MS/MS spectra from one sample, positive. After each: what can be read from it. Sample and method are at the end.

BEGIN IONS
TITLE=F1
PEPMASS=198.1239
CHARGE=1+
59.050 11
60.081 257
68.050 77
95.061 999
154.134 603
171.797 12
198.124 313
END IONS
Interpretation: Ion formula C9H16N3O2+; adduct and structure open. Likely class: Carboxylic acids and derivatives. Estimated probability 1.00. Retention time: 1.2 min.
Peak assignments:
  198.124 precursor
  154.134 C8H16N3+
  95.061 C5H7N2+
  68.050 C4H6N+
  60.081 C3H10N+

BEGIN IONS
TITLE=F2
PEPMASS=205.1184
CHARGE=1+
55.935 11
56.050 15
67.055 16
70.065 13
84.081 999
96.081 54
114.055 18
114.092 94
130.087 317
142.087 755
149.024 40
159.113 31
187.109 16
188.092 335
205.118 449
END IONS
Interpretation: [M+H]+ of C8H16N2O4. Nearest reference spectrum CML - carboxymethyl lysine, NC(CCCCNCC(=O)O)C(=O)O; the fit is partial, so an isomer is as likely. (Organic acids and derivatives / Carboxylic acids and derivatives). Retention time: 1.2 min.
Peak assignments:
  205.118 precursor
  188.092 C8H14NO4+
  159.113 C7H15N2O2+
  142.087 C7H12NO2+
  130.087 C6H12NO2+
  84.081 C5H10N+

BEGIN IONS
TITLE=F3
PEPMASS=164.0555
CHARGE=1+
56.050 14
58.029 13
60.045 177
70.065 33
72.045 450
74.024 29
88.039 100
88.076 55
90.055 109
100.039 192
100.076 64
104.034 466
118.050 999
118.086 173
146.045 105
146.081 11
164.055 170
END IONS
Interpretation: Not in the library, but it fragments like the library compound (CC(NC(CC(=O)O)C(=O)O)C(=O)O) offset by -42.0106 = -C2H2O. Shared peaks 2, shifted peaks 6. Ion C5H10NO5+, neutral C5H9NO5. The formula is firmer than the structure. Retention time: 1.3 min.
Peak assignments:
  164.055 precursor
  146.045 C5H8NO4+
  118.050 C4H8NO3+
  104.034 C3H6NO3+
  100.039 C4H6NO2+
  90.055 C3H8NO2+
  88.039 C3H6NO2+
  72.045 C3H6NO+
  58.029 C2H4NO+

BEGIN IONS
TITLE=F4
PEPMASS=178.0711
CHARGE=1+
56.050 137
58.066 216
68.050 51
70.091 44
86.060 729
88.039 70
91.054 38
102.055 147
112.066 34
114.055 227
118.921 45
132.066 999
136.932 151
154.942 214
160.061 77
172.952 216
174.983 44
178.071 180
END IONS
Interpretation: Ion C6H12NO5+, likely [M+H]+ of C6H11NO5; structure open. Likely class: Carboxylic acids and derivatives. Estimated probability 0.99. Retention time: 1.4 min.
Ranked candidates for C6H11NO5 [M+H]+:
  45% 2-(carboxymethylamino)-3-hydroxybutanoic acid, CC(O)C(NCC(=O)O)C(=O)O
  4% CC(NC(CO)C(=O)O)C(=O)O (in silico)
  3% N-(2-hydroxyethyl)iminodiacetic acid, O=C(O)CN(CCO)CC(=O)O
  48% not listed
Peak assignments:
  178.071 precursor
  160.061 C6H10NO4+
  132.066 C5H10NO3+
  114.055 C5H8NO2+
  102.055 C4H8NO2+
  88.039 C3H6NO2+
  86.060 C4H8NO+
  68.050 C4H6N+
  58.066 C3H8N+
  56.050 C3H6N+

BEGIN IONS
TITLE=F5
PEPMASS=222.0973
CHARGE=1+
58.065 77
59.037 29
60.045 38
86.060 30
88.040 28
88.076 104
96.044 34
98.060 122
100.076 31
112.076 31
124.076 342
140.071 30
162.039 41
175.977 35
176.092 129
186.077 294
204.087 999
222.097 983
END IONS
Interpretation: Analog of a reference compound (CCNC(C=O)C(O)C(O)C(O)CO); mass difference +13.9793, +O -H2. (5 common, 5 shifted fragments) So [M+H]+ of C8H15NO6. The scaffold is a hypothesis. Retention time: 1.4 min.
Peak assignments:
  222.097 precursor
  204.087 C8H14NO5+
  186.077 C8H12NO4+
  140.071 C7H10NO2+
  124.076 C7H10NO+
  112.076 C6H10NO+
  100.076 C5H10NO+
  98.060 C5H8NO+
  88.076 C4H10NO+
  86.060 C4H8NO+
  58.065 C3H8N+

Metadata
Organism or sample type: Camellia sinensis
Acquired on: Thermo Q-Exactive Focus
Preparation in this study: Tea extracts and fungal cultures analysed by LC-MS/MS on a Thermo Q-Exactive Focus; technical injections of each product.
Sample: factory: China Tea (Yunnan) Tea Industry Co. Ltd Menghai Factory; treatment: Pu-erh tea; material: dark tea leaves; time: 1 years storage
Title: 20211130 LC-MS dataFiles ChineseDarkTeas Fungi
